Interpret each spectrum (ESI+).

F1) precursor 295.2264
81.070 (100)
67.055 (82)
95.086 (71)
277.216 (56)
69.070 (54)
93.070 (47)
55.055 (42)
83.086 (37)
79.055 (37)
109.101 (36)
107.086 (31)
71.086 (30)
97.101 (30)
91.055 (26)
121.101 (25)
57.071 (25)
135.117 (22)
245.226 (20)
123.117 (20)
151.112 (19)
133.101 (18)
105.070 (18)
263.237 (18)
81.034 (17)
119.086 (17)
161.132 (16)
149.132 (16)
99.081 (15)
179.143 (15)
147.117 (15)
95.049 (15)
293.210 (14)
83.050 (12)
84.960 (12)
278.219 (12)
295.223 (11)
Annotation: Ion formula C18H31O3+; adduct and structure open. Observed at 5.9 min.
Peak assignments: 277.216 = C18H29O2+ loss of H2O | 179.143 = C12H19O+ | 161.132 = C12H17+ | 151.112 = C10H15O+ | 149.132 = C11H17+ | 147.117 = C11H15+ | 135.117 = C10H15+ | 133.101 = C10H13+ | 123.117 = C9H15+ | 119.086 = C9H11+ | 109.101 = C8H13+ | 107.086 = C8H11+ | 105.070 = C8H9+ | 99.081 = C6H11O+ | 97.101 = C7H13+ | 95.086 = C7H11+ | 95.049 = C6H7O+ | 93.070 = C7H9+ | 91.055 = C7H7+ | 83.086 = C6H11+ | 83.050 = C5H7O+ | 81.070 = C6H9+ | 81.034 = C5H5O+ | 79.055 = C6H7+ | 71.086 = C5H11+ | 69.070 = C5H9+ | 67.055 = C5H7+ | 57.071 = C4H9+ | 55.055 = C4H7+

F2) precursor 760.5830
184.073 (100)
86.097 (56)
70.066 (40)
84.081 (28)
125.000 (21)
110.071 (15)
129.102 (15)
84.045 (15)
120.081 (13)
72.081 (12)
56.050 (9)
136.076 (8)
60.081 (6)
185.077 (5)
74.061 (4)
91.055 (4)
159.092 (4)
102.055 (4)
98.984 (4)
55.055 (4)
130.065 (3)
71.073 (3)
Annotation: phosphatidylcholine; PC 34:1; C42H82NO8P; [M+H]+. Observed at 5.9 min.
Peak assignments: 184.073 = C5H15NO4P+ | 136.076 = C8H10NO+ | 125.000 = C2H6O4P+ | 120.081 = C8H10N+ | 102.055 = C4H8NO2+ | 91.055 = C7H7+ | 86.097 = C5H12N+ | 84.081 = C5H10N+ | 84.045 = C4H6NO+ | 74.061 = C3H8NO+ | 72.081 = C4H10N+ | 70.066 = C4H8N+ | 60.081 = C3H10N+ | 56.050 = C3H6N+

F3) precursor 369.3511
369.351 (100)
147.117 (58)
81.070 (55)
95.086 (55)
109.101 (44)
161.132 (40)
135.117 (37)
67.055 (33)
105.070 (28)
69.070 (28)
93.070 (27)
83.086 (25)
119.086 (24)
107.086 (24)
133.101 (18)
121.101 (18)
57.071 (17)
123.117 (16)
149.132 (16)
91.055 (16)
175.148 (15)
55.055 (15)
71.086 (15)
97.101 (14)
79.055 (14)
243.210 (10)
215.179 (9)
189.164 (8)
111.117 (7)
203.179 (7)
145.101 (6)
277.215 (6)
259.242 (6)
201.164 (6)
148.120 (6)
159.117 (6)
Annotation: Ion formula C27H45+; adduct and structure open. Class: Steroids and steroid derivatives. Observed at 5.9 min.
Peak assignments: 369.351 = precursor | 259.242 = C19H31+ | 243.210 = C18H27+ | 203.179 = C15H23+ | 201.164 = C15H21+ | 189.164 = C14H21+ | 175.148 = C13H19+ | 161.132 = C12H17+ | 159.117 = C12H15+ | 149.132 = C11H17+ | 147.117 = C11H15+ | 145.101 = C11H13+ | 135.117 = C10H15+ | 133.101 = C10H13+ | 123.117 = C9H15+ | 119.086 = C9H11+ | 111.117 = C8H15+ | 109.101 = C8H13+ | 107.086 = C8H11+ | 105.070 = C8H9+ | 97.101 = C7H13+ | 95.086 = C7H11+ | 93.070 = C7H9+ | 91.055 = C7H7+ | 83.086 = C6H11+ | 81.070 = C6H9+ | 79.055 = C6H7+ | 71.086 = C5H11+ | 69.070 = C5H9+ | 67.055 = C5H7+ | 57.071 = C4H9+ | 55.055 = C4H7+

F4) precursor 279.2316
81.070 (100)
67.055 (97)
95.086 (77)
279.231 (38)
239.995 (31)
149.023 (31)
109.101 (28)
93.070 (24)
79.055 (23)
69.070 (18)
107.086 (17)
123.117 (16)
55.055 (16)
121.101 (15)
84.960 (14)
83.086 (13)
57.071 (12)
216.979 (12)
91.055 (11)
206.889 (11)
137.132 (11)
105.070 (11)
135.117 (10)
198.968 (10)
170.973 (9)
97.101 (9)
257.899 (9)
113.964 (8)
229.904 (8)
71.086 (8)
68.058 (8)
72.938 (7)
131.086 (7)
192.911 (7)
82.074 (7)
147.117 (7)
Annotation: Ion formula C18H31O2+; adduct and structure open. Class: Fatty Acyls. Observed at 5.9 min.
Peak assignments: 279.231 = precursor | 147.117 = C11H15+ | 137.132 = C10H17+ | 135.117 = C10H15+ | 131.086 = C10H11+ | 123.117 = C9H15+ | 109.101 = C8H13+ | 107.086 = C8H11+ | 105.070 = C8H9+ | 97.101 = C7H13+ | 95.086 = C7H11+ | 93.070 = C7H9+ | 91.055 = C7H7+ | 83.086 = C6H11+ | 81.070 = C6H9+ | 79.055 = C6H7+ | 71.086 = C5H11+ | 69.070 = C5H9+ | 67.055 = C5H7+ | 57.071 = C4H9+ | 55.055 = C4H7+

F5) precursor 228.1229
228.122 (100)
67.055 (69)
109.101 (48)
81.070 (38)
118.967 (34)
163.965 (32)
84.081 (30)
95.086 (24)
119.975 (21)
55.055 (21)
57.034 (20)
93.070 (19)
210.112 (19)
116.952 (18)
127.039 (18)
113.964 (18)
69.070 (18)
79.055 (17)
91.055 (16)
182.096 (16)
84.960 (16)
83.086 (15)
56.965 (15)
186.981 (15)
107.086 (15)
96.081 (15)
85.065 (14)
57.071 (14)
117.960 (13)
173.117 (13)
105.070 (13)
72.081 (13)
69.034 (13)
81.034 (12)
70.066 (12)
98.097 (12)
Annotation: Ion formula C11H18NO4+; adduct and structure open. Observed at 5.9 min.
Peak assignments: 228.122 = precursor | 210.112 = C11H16NO3+ loss of H2O | 173.117 = C9H17O3+ loss of C2HNO | 127.039 = C6H7O3+ | 109.101 = C8H13+ | 107.086 = C8H11+ | 105.070 = C8H9+ | 98.097 = C6H12N+ | 96.081 = C6H10N+ | 95.086 = C7H11+ | 93.070 = C7H9+ | 91.055 = C7H7+ | 85.065 = C5H9O+ | 84.081 = C5H10N+ | 83.086 = C6H11+ | 81.070 = C6H9+ | 81.034 = C5H5O+ | 79.055 = C6H7+ | 72.081 = C4H10N+ | 70.066 = C4H8N+ | 69.070 = C5H9+ | 69.034 = C4H5O+ | 67.055 = C5H7+ | 57.071 = C4H9+ | 57.034 = C3H5O+ | 55.055 = C4H7+

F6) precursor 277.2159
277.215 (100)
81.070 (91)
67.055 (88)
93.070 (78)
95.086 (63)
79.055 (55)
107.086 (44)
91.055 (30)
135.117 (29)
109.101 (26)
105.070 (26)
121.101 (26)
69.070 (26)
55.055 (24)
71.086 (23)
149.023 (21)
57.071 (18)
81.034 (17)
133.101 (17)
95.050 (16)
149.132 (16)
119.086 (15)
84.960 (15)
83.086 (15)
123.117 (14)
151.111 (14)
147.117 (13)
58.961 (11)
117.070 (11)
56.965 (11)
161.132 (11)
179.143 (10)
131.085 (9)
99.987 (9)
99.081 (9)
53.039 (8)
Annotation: Ion formula C18H29O2+; adduct and structure open. Class: Fatty Acyls. Observed at 5.9 min.
Peak assignments: 277.215 = precursor | 179.143 = C12H19O+ loss of C6H10O | 161.132 = C12H17+ | 151.111 = C10H15O+ | 149.132 = C11H17+ | 147.117 = C11H15+ | 135.117 = C10H15+ | 133.101 = C10H13+ | 131.085 = C10H11+ | 123.117 = C9H15+ | 119.086 = C9H11+ | 117.070 = C9H9+ | 109.101 = C8H13+ | 107.086 = C8H11+ | 105.070 = C8H9+ | 99.081 = C6H11O+ | 95.086 = C7H11+ | 95.050 = C6H7O+ | 93.070 = C7H9+ | 91.055 = C7H7+ | 83.086 = C6H11+ | 81.070 = C6H9+ | 81.034 = C5H5O+ | 79.055 = C6H7+ | 71.086 = C5H11+ | 69.070 = C5H9+ | 67.055 = C5H7+ | 57.071 = C4H9+ | 55.055 = C4H7+ | 53.039 = C4H5+

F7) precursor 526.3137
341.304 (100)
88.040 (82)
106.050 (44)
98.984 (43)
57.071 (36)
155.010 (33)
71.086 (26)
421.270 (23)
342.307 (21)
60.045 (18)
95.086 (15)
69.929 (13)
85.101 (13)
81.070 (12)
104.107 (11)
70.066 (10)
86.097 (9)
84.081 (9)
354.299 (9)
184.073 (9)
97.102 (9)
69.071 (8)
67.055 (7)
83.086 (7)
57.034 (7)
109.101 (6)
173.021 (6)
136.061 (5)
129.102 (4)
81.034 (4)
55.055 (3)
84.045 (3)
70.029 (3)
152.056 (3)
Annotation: [M+H]+ of LPS 18:0, C24H48NO9P. Observed at 6.0 min.
Peak assignments: 341.304 = C21H41O3+ | 184.073 = C5H15NO4P+ | 173.021 = C3H10O6P+ | 155.010 = C3H8O5P+ | 136.061 = C4H10NO4+ | 109.101 = C8H13+ | 106.050 = C3H8NO3+ | 104.107 = C5H14NO+ | 98.984 = H4O4P+ | 97.102 = C7H13+ | 95.086 = C7H11+ | 88.040 = C3H6NO2+ | 86.097 = C5H12N+ | 85.101 = C6H13+ | 84.081 = C5H10N+ | 83.086 = C6H11+ | 81.070 = C6H9+ | 71.086 = C5H11+ | 70.066 = C4H8N+ | 69.071 = C5H9+ | 67.055 = C5H7+ | 60.045 = C2H6NO+ | 57.071 = C4H9+ | 57.034 = C3H5O+

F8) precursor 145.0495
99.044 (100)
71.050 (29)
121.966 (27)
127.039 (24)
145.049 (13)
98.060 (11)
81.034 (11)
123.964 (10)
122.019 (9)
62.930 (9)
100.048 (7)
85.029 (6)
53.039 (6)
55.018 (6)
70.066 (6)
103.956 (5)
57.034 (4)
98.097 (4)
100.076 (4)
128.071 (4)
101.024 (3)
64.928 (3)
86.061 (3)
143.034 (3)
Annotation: Ion formula C6H9O4+; adduct and structure open. Observed at 6.1 min.
Peak assignments: 145.049 = precursor | 127.039 = C6H7O3+ loss of H2O | 99.044 = C5H7O2+ loss of CH2O2 | 85.029 = C4H5O2+ loss of C2H4O2 | 81.034 = C5H5O+ loss of CH2O2 + H2O | 71.050 = C4H7O+ loss of C2H2O3 | 57.034 = C3H5O+ loss of C3H4O3 | 55.018 = C3H3O+ loss of C3H6O3 | 53.039 = C4H5+ loss of C2H4O4

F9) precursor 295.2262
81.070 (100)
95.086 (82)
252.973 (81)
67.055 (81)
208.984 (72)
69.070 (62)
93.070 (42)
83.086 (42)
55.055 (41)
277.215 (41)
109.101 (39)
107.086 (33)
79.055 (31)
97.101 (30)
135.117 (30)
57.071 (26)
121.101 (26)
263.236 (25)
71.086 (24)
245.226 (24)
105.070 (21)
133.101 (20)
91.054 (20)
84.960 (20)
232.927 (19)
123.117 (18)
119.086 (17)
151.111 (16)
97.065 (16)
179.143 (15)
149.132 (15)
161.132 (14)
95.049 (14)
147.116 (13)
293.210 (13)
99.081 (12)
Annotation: Ion formula C18H31O3+; adduct and structure open. Observed at 6.1 min.
Peak assignments: 179.143 = C12H19O+ | 161.132 = C12H17+ | 151.111 = C10H15O+ | 149.132 = C11H17+ | 147.116 = C11H15+ | 135.117 = C10H15+ | 133.101 = C10H13+ | 123.117 = C9H15+ | 119.086 = C9H11+ | 109.101 = C8H13+ | 107.086 = C8H11+ | 105.070 = C8H9+ | 99.081 = C6H11O+ | 97.101 = C7H13+ | 97.065 = C6H9O+ | 95.086 = C7H11+ | 95.049 = C6H7O+ | 93.070 = C7H9+ | 91.054 = C7H7+ | 83.086 = C6H11+ | 81.070 = C6H9+ | 79.055 = C6H7+ | 71.086 = C5H11+ | 69.070 = C5H9+ | 67.055 = C5H7+ | 57.071 = C4H9+ | 55.055 = C4H7+

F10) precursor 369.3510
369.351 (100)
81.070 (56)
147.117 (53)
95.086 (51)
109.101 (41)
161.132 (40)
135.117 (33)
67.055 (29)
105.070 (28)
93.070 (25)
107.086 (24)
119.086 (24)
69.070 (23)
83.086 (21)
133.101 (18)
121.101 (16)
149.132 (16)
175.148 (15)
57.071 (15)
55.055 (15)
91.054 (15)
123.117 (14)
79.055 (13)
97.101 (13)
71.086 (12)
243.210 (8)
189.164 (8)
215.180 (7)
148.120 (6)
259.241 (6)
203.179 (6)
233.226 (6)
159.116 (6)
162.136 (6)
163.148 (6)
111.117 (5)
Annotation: Ion formula C27H45+; adduct and structure open. Class: Steroids and steroid derivatives. Observed at 6.1 min.
Peak assignments: 369.351 = precursor | 259.241 = C19H31+ | 243.210 = C18H27+ | 233.226 = C17H29+ | 215.180 = C16H23+ | 203.179 = C15H23+ | 189.164 = C14H21+ | 175.148 = C13H19+ | 163.148 = C12H19+ | 161.132 = C12H17+ | 159.116 = C12H15+ | 149.132 = C11H17+ | 147.117 = C11H15+ | 135.117 = C10H15+ | 133.101 = C10H13+ | 123.117 = C9H15+ | 119.086 = C9H11+ | 111.117 = C8H15+ | 109.101 = C8H13+ | 107.086 = C8H11+ | 105.070 = C8H9+ | 97.101 = C7H13+ | 95.086 = C7H11+ | 93.070 = C7H9+ | 91.054 = C7H7+ | 83.086 = C6H11+ | 81.070 = C6H9+ | 79.055 = C6H7+ | 71.086 = C5H11+ | 69.070 = C5H9+ | 67.055 = C5H7+ | 57.071 = C4H9+ | 55.055 = C4H7+

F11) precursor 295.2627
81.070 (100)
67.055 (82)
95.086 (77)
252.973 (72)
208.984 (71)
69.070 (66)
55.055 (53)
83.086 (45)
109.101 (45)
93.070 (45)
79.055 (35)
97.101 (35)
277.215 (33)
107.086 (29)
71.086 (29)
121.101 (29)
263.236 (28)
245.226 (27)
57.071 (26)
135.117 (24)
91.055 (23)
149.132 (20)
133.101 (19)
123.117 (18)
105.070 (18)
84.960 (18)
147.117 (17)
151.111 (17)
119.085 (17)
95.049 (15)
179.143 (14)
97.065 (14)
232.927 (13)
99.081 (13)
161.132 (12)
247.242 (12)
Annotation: Ion formula C19H35O2+; adduct and structure open. Observed at 6.1 min.
Peak assignments: 247.242 = C18H31+ loss of CH4O2 | 245.226 = C18H29+ loss of CH6O2 | 179.143 = C12H19O+ | 161.132 = C12H17+ | 151.111 = C10H15O+ | 149.132 = C11H17+ | 147.117 = C11H15+ | 135.117 = C10H15+ | 133.101 = C10H13+ | 123.117 = C9H15+ | 119.085 = C9H11+ | 109.101 = C8H13+ | 107.086 = C8H11+ | 105.070 = C8H9+ | 99.081 = C6H11O+ | 97.101 = C7H13+ | 97.065 = C6H9O+ | 95.086 = C7H11+ | 95.049 = C6H7O+ | 93.070 = C7H9+ | 91.055 = C7H7+ | 83.086 = C6H11+ | 81.070 = C6H9+ | 79.055 = C6H7+ | 71.086 = C5H11+ | 69.070 = C5H9+ | 67.055 = C5H7+ | 57.071 = C4H9+ | 55.055 = C4H7+

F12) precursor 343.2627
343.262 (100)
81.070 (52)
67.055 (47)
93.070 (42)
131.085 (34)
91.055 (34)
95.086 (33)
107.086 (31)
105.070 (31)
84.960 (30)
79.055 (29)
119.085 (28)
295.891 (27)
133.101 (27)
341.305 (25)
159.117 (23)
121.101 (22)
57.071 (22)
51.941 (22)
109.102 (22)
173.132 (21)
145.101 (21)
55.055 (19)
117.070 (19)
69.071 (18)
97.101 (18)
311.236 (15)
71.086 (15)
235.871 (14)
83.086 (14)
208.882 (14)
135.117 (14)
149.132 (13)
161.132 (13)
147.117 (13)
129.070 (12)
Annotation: Ion formula C23H35O2+; adduct and structure open. Class: Fatty Acyls. Observed at 6.2 min.
Peak assignments: 343.262 = precursor | 311.236 = C22H31O+ loss of CH4O | 173.132 = C13H17+ | 161.132 = C12H17+ | 159.117 = C12H15+ | 149.132 = C11H17+ | 147.117 = C11H15+ | 145.101 = C11H13+ | 135.117 = C10H15+ | 133.101 = C10H13+ | 131.085 = C10H11+ | 129.070 = C10H9+ | 119.085 = C9H11+ | 117.070 = C9H9+ | 109.102 = C8H13+ | 107.086 = C8H11+ | 105.070 = C8H9+ | 97.101 = C7H13+ | 95.086 = C7H11+ | 93.070 = C7H9+ | 91.055 = C7H7+ | 83.086 = C6H11+ | 81.070 = C6H9+ | 79.055 = C6H7+ | 71.086 = C5H11+ | 69.071 = C5H9+ | 67.055 = C5H7+ | 57.071 = C4H9+ | 55.055 = C4H7+

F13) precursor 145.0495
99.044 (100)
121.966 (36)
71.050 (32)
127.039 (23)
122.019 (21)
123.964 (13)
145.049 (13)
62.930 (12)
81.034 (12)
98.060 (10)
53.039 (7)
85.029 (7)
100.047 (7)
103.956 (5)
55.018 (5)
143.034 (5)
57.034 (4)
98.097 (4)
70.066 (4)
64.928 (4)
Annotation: Ion formula C6H9O4+; adduct and structure open. Observed at 6.2 min.
Peak assignments: 145.049 = precursor | 127.039 = C6H7O3+ loss of H2O | 99.044 = C5H7O2+ loss of CH2O2 | 85.029 = C4H5O2+ loss of C2H4O2 | 81.034 = C5H5O+ loss of CH2O2 + H2O | 71.050 = C4H7O+ loss of C2H2O3 | 57.034 = C3H5O+ loss of C3H4O3 | 55.018 = C3H3O+ loss of C3H6O3 | 53.039 = C4H5+ loss of C2H4O4

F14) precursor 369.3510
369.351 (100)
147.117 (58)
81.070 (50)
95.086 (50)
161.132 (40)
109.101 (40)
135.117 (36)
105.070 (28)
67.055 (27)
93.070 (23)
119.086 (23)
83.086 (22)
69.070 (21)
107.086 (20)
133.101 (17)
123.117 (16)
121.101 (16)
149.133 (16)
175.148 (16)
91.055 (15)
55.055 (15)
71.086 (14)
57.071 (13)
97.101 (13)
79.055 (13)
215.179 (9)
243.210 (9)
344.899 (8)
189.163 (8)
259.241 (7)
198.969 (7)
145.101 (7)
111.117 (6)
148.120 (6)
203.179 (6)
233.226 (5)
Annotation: Ion formula C27H45+; adduct and structure open. Class: Steroids and steroid derivatives. Observed at 6.3 min.
Peak assignments: 369.351 = precursor | 259.241 = C19H31+ | 233.226 = C17H29+ | 215.179 = C16H23+ | 203.179 = C15H23+ | 189.163 = C14H21+ | 175.148 = C13H19+ | 161.132 = C12H17+ | 149.133 = C11H17+ | 147.117 = C11H15+ | 145.101 = C11H13+ | 135.117 = C10H15+ | 133.101 = C10H13+ | 123.117 = C9H15+ | 119.086 = C9H11+ | 111.117 = C8H15+ | 109.101 = C8H13+ | 107.086 = C8H11+ | 105.070 = C8H9+ | 97.101 = C7H13+ | 95.086 = C7H11+ | 93.070 = C7H9+ | 91.055 = C7H7+ | 83.086 = C6H11+ | 81.070 = C6H9+ | 79.055 = C6H7+ | 71.086 = C5H11+ | 69.070 = C5H9+ | 67.055 = C5H7+ | 57.071 = C4H9+ | 55.055 = C4H7+

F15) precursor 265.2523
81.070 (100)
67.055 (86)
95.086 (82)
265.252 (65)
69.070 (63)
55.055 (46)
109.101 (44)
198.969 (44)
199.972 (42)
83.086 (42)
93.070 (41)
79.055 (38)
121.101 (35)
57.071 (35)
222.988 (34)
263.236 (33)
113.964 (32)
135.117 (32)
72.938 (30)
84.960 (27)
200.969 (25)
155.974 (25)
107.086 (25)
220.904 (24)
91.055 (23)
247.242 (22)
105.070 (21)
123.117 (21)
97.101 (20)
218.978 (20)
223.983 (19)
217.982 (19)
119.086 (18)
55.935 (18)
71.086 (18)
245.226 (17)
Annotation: Ion formula C18H33O+; adduct and structure open. Class: Fatty Acyls. Observed at 6.3 min.
Peak assignments: 265.252 = precursor | 247.242 = C18H31+ loss of H2O | 135.117 = C10H15+ | 123.117 = C9H15+ | 119.086 = C9H11+ | 109.101 = C8H13+ | 107.086 = C8H11+ | 105.070 = C8H9+ | 97.101 = C7H13+ | 95.086 = C7H11+ | 93.070 = C7H9+ | 91.055 = C7H7+ | 83.086 = C6H11+ | 81.070 = C6H9+ | 79.055 = C6H7+ | 71.086 = C5H11+ | 69.070 = C5H9+ | 67.055 = C5H7+ | 57.071 = C4H9+ | 55.055 = C4H7+

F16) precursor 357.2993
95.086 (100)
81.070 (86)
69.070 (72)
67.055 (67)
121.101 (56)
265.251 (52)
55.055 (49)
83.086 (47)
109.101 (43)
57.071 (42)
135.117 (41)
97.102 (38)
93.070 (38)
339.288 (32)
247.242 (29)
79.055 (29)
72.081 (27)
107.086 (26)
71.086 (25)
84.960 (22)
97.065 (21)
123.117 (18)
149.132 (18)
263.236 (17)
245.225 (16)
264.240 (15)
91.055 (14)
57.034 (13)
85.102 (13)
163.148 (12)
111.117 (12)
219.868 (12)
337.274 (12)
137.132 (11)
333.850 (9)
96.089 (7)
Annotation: [M+H]+ of MG 18:1, C21H40O4. Observed at 6.4 min.
Peak assignments: 247.242 = C18H31+ | 163.148 = C12H19+ | 149.132 = C11H17+ | 137.132 = C10H17+ | 135.117 = C10H15+ | 123.117 = C9H15+ | 111.117 = C8H15+ | 109.101 = C8H13+ | 107.086 = C8H11+ | 97.102 = C7H13+ | 97.065 = C6H9O+ | 95.086 = C7H11+ | 93.070 = C7H9+ | 91.055 = C7H7+ | 85.102 = C6H13+ | 83.086 = C6H11+ | 81.070 = C6H9+ | 79.055 = C6H7+ | 71.086 = C5H11+ | 69.070 = C5H9+ | 67.055 = C5H7+ | 57.071 = C4H9+ | 57.034 = C3H5O+ | 55.055 = C4H7+

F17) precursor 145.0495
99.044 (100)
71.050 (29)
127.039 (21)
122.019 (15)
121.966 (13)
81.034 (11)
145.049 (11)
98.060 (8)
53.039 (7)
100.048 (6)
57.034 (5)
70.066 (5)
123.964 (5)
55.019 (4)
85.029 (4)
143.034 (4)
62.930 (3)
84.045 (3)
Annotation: Ion formula C6H9O4+; adduct and structure open. Observed at 6.4 min.
Peak assignments: 145.049 = precursor | 127.039 = C6H7O3+ loss of H2O | 99.044 = C5H7O2+ loss of CH2O2 | 85.029 = C4H5O2+ loss of C2H4O2 | 81.034 = C5H5O+ loss of CH2O2 + H2O | 71.050 = C4H7O+ loss of C2H2O3 | 57.034 = C3H5O+ loss of C3H4O3 | 55.019 = C3H3O+ loss of C3H6O3 | 53.039 = C4H5+ loss of C2H4O4

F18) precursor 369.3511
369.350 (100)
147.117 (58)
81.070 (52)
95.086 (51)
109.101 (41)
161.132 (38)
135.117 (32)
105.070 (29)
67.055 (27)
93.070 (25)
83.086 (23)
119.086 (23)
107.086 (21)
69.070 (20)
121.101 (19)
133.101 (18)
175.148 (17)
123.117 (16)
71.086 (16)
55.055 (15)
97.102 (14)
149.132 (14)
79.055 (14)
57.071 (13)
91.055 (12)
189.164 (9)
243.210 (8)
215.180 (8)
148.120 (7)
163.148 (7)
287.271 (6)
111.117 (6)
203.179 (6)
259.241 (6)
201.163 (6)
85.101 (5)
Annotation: Ion formula C27H45+; adduct and structure open. Class: Steroids and steroid derivatives. Observed at 6.4 min.
Peak assignments: 369.350 = precursor | 215.180 = C16H23+ | 201.163 = C15H21+ | 189.164 = C14H21+ | 175.148 = C13H19+ | 163.148 = C12H19+ | 161.132 = C12H17+ | 149.132 = C11H17+ | 147.117 = C11H15+ | 135.117 = C10H15+ | 133.101 = C10H13+ | 123.117 = C9H15+ | 119.086 = C9H11+ | 111.117 = C8H15+ | 109.101 = C8H13+ | 107.086 = C8H11+ | 105.070 = C8H9+ | 97.102 = C7H13+ | 95.086 = C7H11+ | 93.070 = C7H9+ | 91.055 = C7H7+ | 85.101 = C6H13+ | 83.086 = C6H11+ | 81.070 = C6H9+ | 79.055 = C6H7+ | 71.086 = C5H11+ | 69.070 = C5H9+ | 67.055 = C5H7+ | 57.071 = C4H9+ | 55.055 = C4H7+

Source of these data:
Sample origin: Mus musculus
MS platform: Q Exactive Plus
Sample: health: acute Chagas disease; time: 17 days after infection; treatment: infected, benznidazole; material: oesophagus; method: C8 column, positive mode, Q Exactive Plus; strain: C3H/HeJ
Study: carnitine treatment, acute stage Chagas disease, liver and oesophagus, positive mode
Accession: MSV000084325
